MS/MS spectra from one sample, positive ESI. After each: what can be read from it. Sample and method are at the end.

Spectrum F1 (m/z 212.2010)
dominant (over 20%): 212.2009 [C13H26NO+ precursor]
intermediate (5 to 20%): 140.1434 [C9H18N+ loss of C4H8O],152.1434 [C10H18N+ loss of C3H8O]
minor (up to 5%): 51.9423,70.0650 [C4H8N+],72.0808 [C4H10N+],86.0965 [C5H12N+],88.1120 [C5H14N+],100.1122 [C6H14N+],112.1122 [C7H14N+],112.9256,129.9892,144.9780,151.9303,154.1593 [C10H20N+ loss of C3H6O],170.1538 [C10H20NO+ loss of C3H6]
-> Composition C13H26NO+; not identified further. (p = 0.99). Retention 1007 s. CE 21.

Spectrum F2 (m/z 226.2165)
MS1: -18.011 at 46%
dominant (over 20%): 226.2168 [C14H28NO+ precursor]
intermediate (5 to 20%): 86.0966 [C5H12N+],100.1122 [C6H14N+],126.1278 [C8H16N+]
minor (up to 5%): 102.1281 [C6H16N+],154.1594 [C10H20N+ loss of C4H8O],166.1593 [C11H20N+ loss of C3H8O]
-> Best ion formula, uncertain: C14H28NO+. (p = 0.84). Retention 1008 s. CE 21.

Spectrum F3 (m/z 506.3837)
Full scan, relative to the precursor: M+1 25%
dominant (over 20%): 88.1121 [C5H14N+],102.1280 [C6H16N+],116.1072 [C6H14NO+],136.9616,409.3310 [C25H45O4+ loss of C5H7NO]
-> Best ion formula, uncertain: C30H52NO5+. (p = 0.52). Retention 1010 s. CE 21.

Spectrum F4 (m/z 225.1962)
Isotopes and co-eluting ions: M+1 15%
dominant (over 20%): 225.1961 [C13H25N2O+ precursor]
intermediate (5 to 20%): 100.1121 [C6H14N+],102.1277 [C6H16N+]
minor (up to 5%): 61.0266,72.0005,88.1121 [C5H14N+],143.1179 [C7H15N2O+ loss of C6H10],163.2141,199.8457
-> C13H24N2O, seen as [M+H]+; assigned to Dicyclohexylurea, O=C(NC1CCCCC1)NC1CCCCC1. (p = 0.92). Retention 1011 s. CE 21.
Candidates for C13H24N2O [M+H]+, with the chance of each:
Dicyclohexylurea, O=C(NC1CCCCC1)NC1CCCCC1 0.92
none of these 0.08

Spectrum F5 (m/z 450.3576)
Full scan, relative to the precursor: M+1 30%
dominant (over 20%): 60.0808 [C3H10N+]
intermediate (5 to 20%): 391.2841 [C24H39O4+ loss of C3H9N],450.3575 [C27H48NO4+ precursor]
minor (up to 5%): 149.0230 [C8H5O3+]
-> Composition C27H48NO4+; not identified further. (p = 0.97). Retention 1012 s. CE 21.

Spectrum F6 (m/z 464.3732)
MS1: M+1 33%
dominant (over 20%): 74.0964 [C4H12N+]
intermediate (5 to 20%): 464.3731 [C28H50NO4+ precursor]
-> Best ion formula, uncertain: C28H50NO4+. (p = 0.78). Retention 1015 s. CE 21.

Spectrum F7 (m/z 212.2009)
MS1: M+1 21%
dominant (over 20%): 212.2008 [C13H26NO+ precursor]
intermediate (5 to 20%): 152.1432 [C10H18N+ loss of C3H8O]
minor (up to 5%): 52.9556,53.9685,58.0650 [C3H8N+],70.0651 [C4H8N+],72.0808 [C4H10N+],75.9945,84.0808 [C5H10N+],86.0964 [C5H12N+],112.1118 [C7H14N+],140.1434 [C9H18N+ loss of C4H8O],154.1591 [C10H20N+ loss of C3H6O],155.0189,170.1541 [C10H20NO+ loss of C3H6]
-> Composition C13H26NO+; not identified further. (p = 0.99). Retention 1015 s. CE 21.

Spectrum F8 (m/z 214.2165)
dominant (over 20%): 154.1590 [C10H20N+ loss of C3H8O],214.2166 [C13H28NO+ precursor]
minor (up to 5%): 50.9091,96.0086,122.1660,154.0697,158.0270,207.1084
-> Ion C13H28NO+, likely [M+H]+ of C13H27NO; structure open. (p = 0.92). Retention 1015 s. CE 21.

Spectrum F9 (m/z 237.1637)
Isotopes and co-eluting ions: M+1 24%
dominant (over 20%): 131.0854 [C10H11+],237.1636 [C18H21+ precursor]
minor (up to 5%): 57.0338,99.0801,103.1385,107.0853 [C8H11+],202.0898,219.1740,222.1399 [C17H18+•]
-> Composition C18H21+; not identified further. (p = 0.99). Retention 1017 s. CE 21.

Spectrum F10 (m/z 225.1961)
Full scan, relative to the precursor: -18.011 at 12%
dominant (over 20%): 225.1961 [C13H25N2O+ precursor]
intermediate (5 to 20%): 100.1121 [C6H14N+],102.1277 [C6H16N+]
minor (up to 5%): 88.1121 [C5H14N+],143.1171 [C7H15N2O+ loss of C6H10],170.9758
-> C13H24N2O, seen as [M+H]+; assigned to Dicyclohexylurea, O=C(NC1CCCCC1)NC1CCCCC1. Class: Organic carbonic acids and derivatives. (p = 0.92). Retention 1020 s. CE 21.
Candidates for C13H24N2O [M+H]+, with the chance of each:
Dicyclohexylurea, O=C(NC1CCCCC1)NC1CCCCC1 0.92
none of these 0.08

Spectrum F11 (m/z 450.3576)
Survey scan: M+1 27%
dominant (over 20%): 60.0808 [C3H10N+]
intermediate (5 to 20%): 391.2842 [C24H39O4+ loss of C3H9N],450.3570 [C27H48NO4+ precursor]
minor (up to 5%): 149.0233
-> Composition C27H48NO4+; not identified further. (p = 0.97). Retention 1021 s. CE 21.

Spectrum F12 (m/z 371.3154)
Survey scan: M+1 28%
dominant (over 20%): 71.0856 [C5H11+],89.0599,111.0441 [C6H7O2+],129.0545 [C6H9O3+],147.0654 [C6H11O4+],259.1909 [C14H27O4+],355.0706,371.3160 [C22H43O4+ precursor]
intermediate (5 to 20%): 54.0745,57.0699 [C4H9+],73.0470,101.0596 [C5H9O2+],167.8955,231.9373
-> Formula C22H42O4, ion [M+H]+. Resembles Di(2-ethylhexyl) adipate (CCC(CCCC)COC(=O)CCCCC(=O)OCC(CC)CCCC) but not peak for peak; possibly an isomer. Retention 1021 s. CE 21.

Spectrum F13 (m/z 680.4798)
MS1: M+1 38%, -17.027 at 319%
dominant (over 20%): 88.1123,130.0734,134.0695,216.0234,250.2155 [C16H28NO+],431.4249 [C30H55O+],663.4549 [C42H64O4P+ loss of NH3]
-> Composition C42H67NO4P+; not identified further. Another ion of the same compound would help confirm this. (p = 0.93). Retention 1023 s. CE 21.

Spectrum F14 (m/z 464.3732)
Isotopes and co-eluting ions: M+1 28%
dominant (over 20%): 74.0964 [C4H12N+]
intermediate (5 to 20%): 464.3725 [C28H50NO4+ precursor]
-> Best ion formula, uncertain: C28H50NO4+. (p = 0.78). Retention 1024 s. CE 21.

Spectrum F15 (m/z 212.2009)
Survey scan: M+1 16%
dominant (over 20%): 212.2008 [C13H26NO+ precursor]
intermediate (5 to 20%): 152.1433 [C10H18N+ loss of C3H8O]
minor (up to 5%): 58.0651 [C3H8N+],70.0651 [C4H8N+],72.0808 [C4H10N+],83.0854 [C6H11+],84.0808 [C5H10N+],86.0965 [C5H12N+],89.1036,100.1121 [C6H14N+],112.1119 [C7H14N+],133.9164,140.1435 [C9H18N+ loss of C4H8O],154.1589 [C10H20N+ loss of C3H6O],165.1108,170.1539 [C10H20NO+ loss of C3H6],179.1714,198.1431,202.0897
-> Composition C13H26NO+; not identified further. (p = 0.99). Retention 1024 s. CE 21.

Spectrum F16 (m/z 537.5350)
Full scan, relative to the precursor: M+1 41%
dominant (over 20%): 281.2951 [C18H37N2+],282.2790 [C18H36NO+],299.3056 [C18H39N2O+],537.5353 [C34H69N2O2+ precursor]
minor (up to 5%): 64.9775,70.0990,519.5229
-> Composition C34H69N2O2+; not identified further. (p = 1.00). Retention 1025 s. CE 21.

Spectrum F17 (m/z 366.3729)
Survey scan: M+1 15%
dominant (over 20%): 366.3731 [C24H48NO+ precursor]
intermediate (5 to 20%): 284.2946 [C18H38NO+ loss of C6H10]
minor (up to 5%): 232.9760,324.7526
-> Composition C24H48NO+; not identified further. (p = 0.97). Retention 1029 s. CE 21.

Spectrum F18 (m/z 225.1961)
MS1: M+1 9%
dominant (over 20%): 225.1960 [C13H25N2O+ precursor]
intermediate (5 to 20%): 100.1120 [C6H14N+],102.1276 [C6H16N+]
minor (up to 5%): 66.0822,77.9553,88.1120 [C5H14N+],127.8976
-> C13H24N2O, seen as [M+H]+; assigned to Dicyclohexylurea, O=C(NC1CCCCC1)NC1CCCCC1. Class: Organic carbonic acids and derivatives. (p = 0.92). Retention 1029 s. CE 21.
Candidates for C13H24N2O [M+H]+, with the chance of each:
Dicyclohexylurea, O=C(NC1CCCCC1)NC1CCCCC1 0.92
none of these 0.08

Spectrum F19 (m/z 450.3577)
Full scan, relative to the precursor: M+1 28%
dominant (over 20%): 60.0808 [C3H10N+]
intermediate (5 to 20%): 391.2838 [C24H39O4+ loss of C3H9N],450.3573 [C27H48NO4+ precursor]
-> Composition C27H48NO4+; not identified further. (p = 0.97). Retention 1030 s. CE 21.

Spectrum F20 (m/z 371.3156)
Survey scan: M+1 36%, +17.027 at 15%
dominant (over 20%): 111.0439 [C6H7O2+],129.0546 [C6H9O3+],147.0653 [C6H11O4+],259.1904 [C14H27O4+],355.0699,371.3149 [C22H43O4+ precursor]
intermediate (5 to 20%): 71.0856 [C5H11+],73.0470,101.0598 [C5H9O2+],172.0845,222.9367,356.0701,369.3046
-> Level 3: C22H42O4 | [M+H]+ | Di(2-ethylhexyl) adipate or isomer | CCCCC(CC)COC(=O)CCCCC(=O)OCC(CC)CCCC. Retention 1030 s. CE 21.

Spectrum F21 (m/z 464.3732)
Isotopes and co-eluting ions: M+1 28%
dominant (over 20%): 74.0964 [C4H12N+]
intermediate (5 to 20%): 464.3732 [C28H50NO4+ precursor]
-> Best ion formula, uncertain: C28H50NO4+. (p = 0.78). Retention 1033 s. CE 21.

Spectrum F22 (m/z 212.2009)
dominant (over 20%): 212.2009 [C13H26NO+ precursor]
intermediate (5 to 20%): 140.1435 [C9H18N+ loss of C4H8O],152.1433 [C10H18N+ loss of C3H8O]
minor (up to 5%): 58.0650 [C3H8N+],63.0514,70.0651 [C4H8N+],72.0808 [C4H10N+],86.0964 [C5H12N+],88.1119 [C5H14N+],100.1122 [C6H14N+],112.1122 [C7H14N+],154.1587 [C10H20N+ loss of C3H6O],170.1537 [C10H20NO+ loss of C3H6]
-> Composition C13H26NO+; not identified further. (p = 0.99). Retention 1033 s. CE 21.

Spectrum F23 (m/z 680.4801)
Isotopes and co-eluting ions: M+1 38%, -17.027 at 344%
dominant (over 20%): 88.1122,124.9210,142.0488,369.1635,371.0101,663.4535 [C42H64O4P+ loss of NH3]
-> Composition C42H67NO4P+; not identified further. Another ion of the same compound would help confirm this. (p = 0.93). Retention 1033 s. CE 21.

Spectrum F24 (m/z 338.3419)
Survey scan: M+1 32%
dominant (over 20%): 338.3417 [C22H44NO+ precursor]
intermediate (5 to 20%): 256.2634 [C16H34NO+ loss of C6H10]
minor (up to 5%): 170.1534 [C10H20NO+],303.3049 [C22H39+ loss of H2O + NH3],321.3156 [C22H41O+ loss of NH3]
-> Composition C22H44NO+; not identified further. (p = 0.99). Retention 1036 s. CE 21.
Candidates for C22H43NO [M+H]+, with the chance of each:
N-cyclohexylhexadecanamide, CCCCCCCCCCCCCCCC(=O)NC1CCCCC1 0.14
none of these 0.86

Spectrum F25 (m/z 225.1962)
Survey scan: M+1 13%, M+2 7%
dominant (over 20%): 225.1960 [C13H25N2O+ precursor]
intermediate (5 to 20%): 100.1120 [C6H14N+],102.1277 [C6H16N+]
minor (up to 5%): 88.1121 [C5H14N+],143.1176 [C7H15N2O+ loss of C6H10]
-> C13H24N2O, seen as [M+H]+; assigned to Dicyclohexylurea, O=C(NC1CCCCC1)NC1CCCCC1. (p = 0.92). Retention 1037 s. CE 21.
Candidates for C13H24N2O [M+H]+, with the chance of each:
Dicyclohexylurea, O=C(NC1CCCCC1)NC1CCCCC1 0.92
none of these 0.08

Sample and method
Species: Homo sapiens; human cytomegalovirus
MS platform: Thermo Orbitrap Exploris 240
Preparation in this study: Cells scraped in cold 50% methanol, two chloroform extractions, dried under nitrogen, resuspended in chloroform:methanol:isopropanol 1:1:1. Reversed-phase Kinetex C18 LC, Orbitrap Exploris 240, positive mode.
Material: cultured primary fibroblast cells
Time: 72 hours post infection
Dose: 100 ug/mL
Strain: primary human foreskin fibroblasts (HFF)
Method: positive mode, reversed phase C18
Treatment: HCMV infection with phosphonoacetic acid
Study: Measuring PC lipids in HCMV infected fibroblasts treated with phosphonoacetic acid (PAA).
